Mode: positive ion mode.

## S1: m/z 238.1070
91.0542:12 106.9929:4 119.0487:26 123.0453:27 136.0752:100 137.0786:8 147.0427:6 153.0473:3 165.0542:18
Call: C12H16NO4+; most likely C12H15NO4 as [M+H]+. No structure assigned. Likely class: Carboxylic acids and derivatives. Confidence 0.99. tR 3.4 min.
Peak formulas, by exact mass: 165.0542 C9H9O3+ (C3H7NO lost); 147.0427 C9H7O2+ (C3H9NO2 lost); 136.0752 C8H10NO+; 119.0487 C8H7O+; 91.0542 C7H7+
Ranked candidates for C12H15NO4 [M+H]+: 3-(4-hydroxyphenyl)-2-(propanoylamino)propanoic acid, CCC(=O)NC(Cc1ccc(O)cc1)C(=O)O: 0.30; something else: 0.70

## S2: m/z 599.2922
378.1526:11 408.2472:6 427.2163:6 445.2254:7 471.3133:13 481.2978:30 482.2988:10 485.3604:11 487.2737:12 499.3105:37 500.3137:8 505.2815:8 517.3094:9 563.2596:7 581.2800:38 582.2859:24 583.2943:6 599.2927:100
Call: Unassigned. tR 6.1 min.

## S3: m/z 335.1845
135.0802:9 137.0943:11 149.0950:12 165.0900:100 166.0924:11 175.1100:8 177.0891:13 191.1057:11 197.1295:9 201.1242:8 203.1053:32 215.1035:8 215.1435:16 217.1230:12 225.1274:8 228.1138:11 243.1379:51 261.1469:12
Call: C19H27O5+; most likely C19H26O5 as [M+H]+. No structure assigned. Confidence 0.91. tR 6.1 min.
Peak formulas, by exact mass: 261.1469 C16H21O3+ (C3H6O2 lost); 243.1379 C16H19O2+ (C3H8O3 lost); 228.1138 C15H16O2+•; 225.1274 C16H17O+; 215.1435 C15H19O+; 203.1053 C13H15O2+; 191.1057 C12H15O2+; 165.0900 C10H13O2+; 149.0950 C10H13O+; 135.0802 C9H11O+
Ranked candidates for C19H26O5 [M+H]+: Cc1c(C)c2c(c(C)c1O)C=CC(C)(CCC(O)C(C)C(=O)O)O2 (in silico): 0.17; something else: 0.83

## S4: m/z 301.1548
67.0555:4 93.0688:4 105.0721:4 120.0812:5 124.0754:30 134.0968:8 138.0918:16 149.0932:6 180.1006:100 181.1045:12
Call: The ion is C17H21N2O3+. Confidence 0.98. tR 4.0 min.
Peak formulas, by exact mass: 180.1006 C10H14NO2+; 138.0918 C8H12NO+; 134.0968 C9H12N+; 124.0754 C7H10NO+; 120.0812 C8H10N+
Ranked candidates for C17H20N2O3 [M+H]+: C=CC1=C(C)C(=O)NC1=Cc1[nH]c(C)c(CCC(=O)O)c1C: 0.06; CCc1c(C2COCc3c2[nH]c(C=O)c3C)[nH]c(C=O)c1C: 0.04; C=CC1=C(C)C(=Cc2[nH]c(C)c(CCC(=O)O)c2C)NC1=O: 0.03; something else: 0.87

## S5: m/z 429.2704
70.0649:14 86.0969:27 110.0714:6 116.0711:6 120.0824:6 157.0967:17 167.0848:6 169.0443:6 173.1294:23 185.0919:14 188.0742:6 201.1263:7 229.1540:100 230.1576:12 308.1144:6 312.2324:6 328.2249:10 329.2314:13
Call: C20H37N4O6+; most likely C20H36N4O6 as [M+H]+. No structure assigned. Confidence 0.97. tR 3.7 min.
Peak formulas, by exact mass: 229.1540 C11H21N2O3+; 201.1263 C14H17O+; 185.0919 C8H13N2O3+; 169.0443 C3H9N2O6+; 167.0848 C13H11+; 157.0967 C7H13N2O2+; 116.0711 C5H10NO2+; 110.0714 C5H8N3+; 86.0969 C5H12N+; 70.0649 C4H8N+

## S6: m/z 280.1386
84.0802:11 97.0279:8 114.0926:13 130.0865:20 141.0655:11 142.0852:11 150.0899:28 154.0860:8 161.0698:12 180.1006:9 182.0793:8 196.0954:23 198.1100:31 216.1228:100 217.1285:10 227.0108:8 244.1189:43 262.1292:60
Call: C11H22NO7+; most likely C11H21NO7 as [M+H]+. No structure assigned. Likely class: Carboxylic acids and derivatives. Confidence 0.95. tR 0.4 min.
Peak formulas, by exact mass: 262.1292 C11H20NO6+ (H2O lost); 216.1228 C10H18NO4+ (CH2O2 + H2O lost); 196.0954 C10H14NO3+ (CH8O4 lost); 180.1006 C10H14NO2+; 154.0860 C8H12NO2+; 150.0899 C9H12NO+; 142.0852 C7H12NO2+; 130.0865 C6H12NO2+; 97.0279 C5H5O2+; 84.0802 C5H10N+
Ranked candidates for C11H21NO7 [M+H]+: CC(C)C(NCC(=O)C(O)C(O)C(O)CO)C(=O)O: 0.22; N-(1-Deoxy-1-fructosyl)valine, CC(C)C(NCC1(O)OC(CO)C(O)C1O)C(=O)O: 0.20; N-(1-deoxy-fructopyranos-1-yl)-valine betaine, CC(C)C(NCC1(O)OCC(O)C(O)C1O)C(=O)O: 0.19; CC(C)C(NC(C=O)C(O)C(O)C(O)CO)C(=O)O: 0.08; something else: 0.31

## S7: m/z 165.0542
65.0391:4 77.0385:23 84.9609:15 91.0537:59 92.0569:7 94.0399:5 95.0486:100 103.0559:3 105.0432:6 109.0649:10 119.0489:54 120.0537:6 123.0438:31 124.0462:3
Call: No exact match. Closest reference: Tropic acid, O=C(O)C(CO)c1ccccc1 ([M+H-H2O]+ 149.0597), shifted by +15.9949 (+O). (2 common, 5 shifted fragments) That gives C9H9O3+. The formula is firmer than the structure. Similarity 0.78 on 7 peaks. tR 0.6 min.
Peak formulas, by exact mass: 123.0438 C7H7O2+ (C2H2O lost); 119.0489 C8H7O+ (CH2O2 lost); 109.0649 C7H9O+ (C2O2 lost); 95.0486 C6H7O+ (C3H2O2 lost); 91.0537 C7H7+ (C2H2O3 lost); 77.0385 C6H5+ (C3H4O3 lost)

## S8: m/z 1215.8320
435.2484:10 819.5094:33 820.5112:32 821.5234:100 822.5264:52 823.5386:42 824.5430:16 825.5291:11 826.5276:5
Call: No confident match or formula. tR 6.0 min.

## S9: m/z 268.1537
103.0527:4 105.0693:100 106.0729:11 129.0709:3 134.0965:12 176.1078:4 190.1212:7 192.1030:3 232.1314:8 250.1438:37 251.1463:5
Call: C14H22NO4+; most likely C14H21NO4 as [M+H]+. No structure assigned. Confidence 0.93. tR 3.2 min.
Peak formulas, by exact mass: 250.1438 C14H20NO3+ (H2O lost); 232.1314 C14H18NO2+ (2 H2O lost); 190.1212 C12H16NO+ (C2H6O3 lost); 134.0965 C9H12N+; 105.0693 C8H9+
Ranked candidates for C14H21NO4 [M+H]+: CC1OC(O)C(NCCc2ccccc2)C(O)C1O (in silico): 0.11; 2-methyl-6-(2-phenylethylamino)oxane-3,4,5-triol, CC1OC(NCCc2ccccc2)C(O)C(O)C1O: 0.05; something else: 0.84

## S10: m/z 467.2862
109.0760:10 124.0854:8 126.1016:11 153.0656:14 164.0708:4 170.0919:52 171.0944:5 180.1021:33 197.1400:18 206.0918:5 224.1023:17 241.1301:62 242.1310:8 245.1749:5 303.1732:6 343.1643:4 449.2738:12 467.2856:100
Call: C23H39N4O6+; most likely C23H38N4O6 as [M+H]+. No structure assigned. Confidence 0.96. tR 4.4 min.
Peak formulas, by exact mass: 467.2856 C23H39N4O6+ (precursor); 449.2738 C23H37N4O5+ (H2O lost); 224.1023 C10H14N3O3+; 206.0918 C10H12N3O2+; 197.1400 C9H17N4O+; 180.1021 C10H14NO2+; 170.0919 C7H12N3O2+; 164.0708 C9H10NO2+; 153.0656 C7H9N2O2+; 126.1016 C6H12N3+; 109.0760 C6H9N2+
Ranked candidates for C23H38N4O6 [M+H]+: Cn1cncc1CC(NC(=O)CCNC(=O)CCCCCCCCCCCC(=O)O)C(=O)O (in silico): 0.22; something else: 0.78

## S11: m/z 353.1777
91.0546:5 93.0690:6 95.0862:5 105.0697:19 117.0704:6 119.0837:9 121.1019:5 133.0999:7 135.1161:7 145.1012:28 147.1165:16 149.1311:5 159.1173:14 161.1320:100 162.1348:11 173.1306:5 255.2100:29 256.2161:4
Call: The ion is C19H29O4S+. Likely class: Steroids and steroid derivatives. Confidence 0.99. tR 4.1 min.
Peak formulas, by exact mass: 255.2100 C19H27+ (H2O4S lost); 161.1320 C12H17+; 159.1173 C12H15+; 149.1311 C11H17+; 147.1165 C11H15+; 145.1012 C11H13+; 135.1161 C10H15+; 133.0999 C10H13+; 117.0704 C9H9+; 105.0697 C8H9+; 95.0862 C7H11+; 93.0690 C7H9+; 91.0546 C7H7+
Ranked candidates: epiandrosterone sulfate, CC12CCC3C(CCC4CC(OS(=O)(=O)O)CCC43C)C1CCC2=O as [M+H-H2O]+: 0.30; CC12C=CCC1C1CC=C3CC(OS(=O)(=O)O)CCC3(C)C1CC2 as [M+H]+: 0.16; something else: 0.54

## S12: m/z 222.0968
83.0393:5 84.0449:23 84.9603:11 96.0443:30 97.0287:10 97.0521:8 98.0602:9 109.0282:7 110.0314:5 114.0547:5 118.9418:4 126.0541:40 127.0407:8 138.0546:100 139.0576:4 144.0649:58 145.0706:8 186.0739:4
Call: C8H16NO6+; most likely C8H15NO6 as [M+H]+. No structure assigned. Likely class: Organooxygen compounds. Confidence 0.96. tR 0.3 min.
Peak formulas, by exact mass: 144.0649 C6H10NO3+ (C2H6O3 lost); 138.0546 C7H8NO2+ (CH8O4 lost); 126.0541 C6H8NO2+ (C2H8O4 lost); 114.0547 C5H8NO2+; 109.0282 C6H5O2+; 98.0602 C5H8NO+; 97.0287 C5H5O2+; 96.0443 C5H6NO+; 84.0449 C4H6NO+
Ranked candidates for C8H15NO6 [M+H]+: N-acetylglucosamine, CC(=O)NC1C(O)OC(CO)C(O)C1O: 0.37; N-Acetyl-D-Mannosamine, CC(=O)NC(C=O)C(O)C(O)C(O)CO: 0.11; CC(=O)NC(C(=O)C(O)CO)C(O)CO: 0.04; something else: 0.48

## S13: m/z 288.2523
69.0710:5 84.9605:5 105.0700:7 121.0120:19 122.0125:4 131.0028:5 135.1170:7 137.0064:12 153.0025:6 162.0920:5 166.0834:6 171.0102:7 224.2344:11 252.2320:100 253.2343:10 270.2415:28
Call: C16H34NO3+; most likely C16H33NO3 as [M+H]+. No structure assigned. Confidence 0.96. tR 4.8 min.
Peak formulas, by exact mass: 270.2415 C16H32NO2+ (H2O lost); 252.2320 C16H30NO+ (2 H2O lost); 135.1170 C10H15+; 105.0700 C8H9+

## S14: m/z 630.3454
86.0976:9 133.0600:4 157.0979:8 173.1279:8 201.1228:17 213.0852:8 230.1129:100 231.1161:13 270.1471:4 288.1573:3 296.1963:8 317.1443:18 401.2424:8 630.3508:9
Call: C27H48N7O10+; most likely C27H47N7O10 as [M+H]+. No structure assigned. Likely class: Polypeptides. Confidence 0.96. tR 3.5 min.
Peak formulas, by exact mass: 630.3508 C27H48N7O10+ (precursor); 401.2424 C23H33N2O4+; 296.1963 C15H26N3O3+; 230.1129 C9H16N3O4+; 201.1228 C9H17N2O3+; 173.1279 C8H17N2O2+; 133.0600 C4H9N2O3+

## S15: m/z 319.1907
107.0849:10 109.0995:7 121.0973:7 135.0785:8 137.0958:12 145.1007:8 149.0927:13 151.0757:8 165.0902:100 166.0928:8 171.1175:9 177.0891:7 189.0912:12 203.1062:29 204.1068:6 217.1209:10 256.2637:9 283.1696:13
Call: C19H27O4+; most likely C19H26O4 as [M+H]+. No structure assigned. Confidence 0.93. tR 5.6 min.
Peak formulas, by exact mass: 283.1696 C19H23O2+ (2 H2O lost); 217.1209 C14H17O2+; 203.1062 C13H15O2+; 189.0912 C12H13O2+; 165.0902 C10H13O2+; 151.0757 C9H11O2+; 145.1007 C11H13+; 137.0958 C9H13O+; 107.0849 C8H11+

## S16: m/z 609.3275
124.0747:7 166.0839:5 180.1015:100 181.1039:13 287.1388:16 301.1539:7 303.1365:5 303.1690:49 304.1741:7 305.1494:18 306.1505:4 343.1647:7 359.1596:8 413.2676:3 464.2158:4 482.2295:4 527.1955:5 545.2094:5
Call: C33H45N4O7+; most likely C33H44N4O7 as [M+H]+. No structure assigned. Likely class: Tetrapyrroles and derivatives. Confidence 0.93. tR 5.1 min.
Peak formulas, by exact mass: 359.1596 C19H23N2O5+; 343.1647 C19H23N2O4+; 305.1494 C16H21N2O4+; 303.1690 C17H23N2O3+; 303.1365 C21H19O2+; 301.1539 C17H21N2O3+; 287.1388 C16H19N2O3+; 180.1015 C10H14NO2+; 124.0747 C7H10NO+
Ranked candidates for C33H44N4O7 [M+H]+: CCC1=C(C)C(Cc2[nH]c(Cc3[nH]c(CC4NC(=O)C(C)=C4CCO)c(C)c3CCC(=O)O)c(CCC(=O)O)c2C)NC1=O: 0.15; something else: 0.85

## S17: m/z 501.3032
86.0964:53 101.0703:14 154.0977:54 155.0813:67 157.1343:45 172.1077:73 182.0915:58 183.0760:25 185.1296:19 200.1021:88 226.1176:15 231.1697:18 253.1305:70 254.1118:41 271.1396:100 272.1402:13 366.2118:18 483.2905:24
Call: C22H41N6O7+; most likely C22H40N6O7 as [M+H]+. No structure assigned. Confidence 0.95. tR 3.5 min.
Peak formulas, by exact mass: 483.2905 C22H39N6O6+ (H2O lost); 366.2118 C17H28N5O4+; 271.1396 C11H19N4O4+; 254.1118 C11H16N3O4+; 231.1697 C11H23N2O3+; 226.1176 C10H16N3O3+; 200.1021 C8H14N3O3+; 183.0760 C8H11N2O3+; 182.0915 C8H12N3O2+; 172.1077 C7H14N3O2+; 155.0813 C7H11N2O2+; 154.0977 C7H12N3O+; 101.0703 C4H9N2O+; 86.0964 C5H12N+

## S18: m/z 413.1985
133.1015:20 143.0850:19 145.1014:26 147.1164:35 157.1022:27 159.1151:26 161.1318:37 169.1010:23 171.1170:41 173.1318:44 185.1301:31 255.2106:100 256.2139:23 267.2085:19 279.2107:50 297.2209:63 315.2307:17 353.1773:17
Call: Precursor ion composition C21H33O6S+; no structure assigned. tR 4.1 min.
Peak formulas, by exact mass: 353.1773 C19H29O4S+ (C2H4O2 lost); 315.2307 C21H31O2+ (H2O4S lost); 255.2106 C19H27+; 173.1318 C13H17+; 171.1170 C13H15+; 169.1010 C13H13+; 161.1318 C12H17+; 147.1164 C11H15+; 145.1014 C11H13+; 143.0850 C11H11+; 133.1015 C10H13+

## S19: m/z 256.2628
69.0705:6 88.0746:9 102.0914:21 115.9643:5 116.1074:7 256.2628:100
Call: C16H34NO+; most likely C16H33NO as [M+H]+. No structure assigned. Confidence 0.94. tR 8.1 min.
Peak formulas, by exact mass: 256.2628 C16H34NO+ (precursor); 116.1074 C6H14NO+; 102.0914 C5H12NO+; 88.0746 C4H10NO+; 69.0705 C5H9+
Ranked candidates for C16H33NO [M+H]+: Palmitamide, CCCCCCCCCCCCCCCC(N)=O: 0.27; something else: 0.73

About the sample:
Sample origin: Acinonyx jubatus
Mass spectrometer: maXis
Study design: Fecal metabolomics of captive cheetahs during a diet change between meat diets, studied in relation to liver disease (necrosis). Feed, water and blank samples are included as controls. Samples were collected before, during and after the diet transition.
Treatment: diet change to new meat diet
Time: DAY 2
Method: C18 positive ESI maXis
Material: feces
Health: healthy
Study: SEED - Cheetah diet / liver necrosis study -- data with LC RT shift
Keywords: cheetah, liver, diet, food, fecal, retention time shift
